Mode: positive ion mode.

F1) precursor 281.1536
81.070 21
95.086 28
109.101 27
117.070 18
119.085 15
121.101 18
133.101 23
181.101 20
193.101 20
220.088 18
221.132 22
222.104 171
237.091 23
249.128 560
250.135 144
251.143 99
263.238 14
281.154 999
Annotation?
The ion is C19H21O2+. Observed at 10.8 min.
Annotated peaks: 95.086: C7H11+; 109.101: C8H13+; 133.101: C10H13+; 222.104: C16H14O+•; 237.091: C16H13O2+ loss of C3H8; 249.128: C18H17O+ loss of CH4O; 250.135: C18H18O+•; 251.143: C18H19O+ loss of CH2O; 281.154: C19H21O2+ (precursor)

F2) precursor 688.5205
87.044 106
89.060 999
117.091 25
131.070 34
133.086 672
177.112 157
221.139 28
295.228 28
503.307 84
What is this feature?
Level 3: related to the [M+NH4]+ ion of Polidocanol, CCCCCCCCCCCCOCCOCCOCCOCCOCCOCCOCCOCCOCCO, with +C4H8O2 (+88.0524 Da). Formula C34H70O12, [M+NH4]+. The scaffold is a hypothesis. Observed at 10.8 min.
Annotated peaks: 87.044: C4H7O2+; 89.060: C4H9O2+; 117.091: C6H13O2+; 131.070: C6H11O3+; 133.086: C6H13O3+; 177.112: C8H17O4+; 221.139: C10H21O5+; 503.307: C22H47O12+

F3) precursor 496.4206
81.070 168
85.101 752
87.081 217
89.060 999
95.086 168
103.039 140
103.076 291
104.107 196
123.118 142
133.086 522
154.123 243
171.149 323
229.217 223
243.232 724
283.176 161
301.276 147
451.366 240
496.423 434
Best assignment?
The ion is C26H58NO7+. Likely class: Organooxygen compounds. Observed at 10.9 min.
Annotated peaks: 81.070: C6H9+; 85.101: C6H13+; 87.081: C5H11O+; 95.086: C7H11+; 103.039: C4H7O3+; 103.076: C5H11O2+; 123.118: C9H15+; 154.123: C9H16NO+; 229.217: C14H29O2+; 243.232: C15H31O2+; 283.176: C12H27O7+; 496.423: C26H58NO7+ (precursor)

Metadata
Source given for the study: environmental samples
Instrument: Q Exactive
Study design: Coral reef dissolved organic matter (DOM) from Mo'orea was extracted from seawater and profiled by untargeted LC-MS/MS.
Method: Q Exactive LC-MS/MS, PPL extract
Material: seawater DOM (PPL extract)
Setting: coral reef, Mo'orea
Data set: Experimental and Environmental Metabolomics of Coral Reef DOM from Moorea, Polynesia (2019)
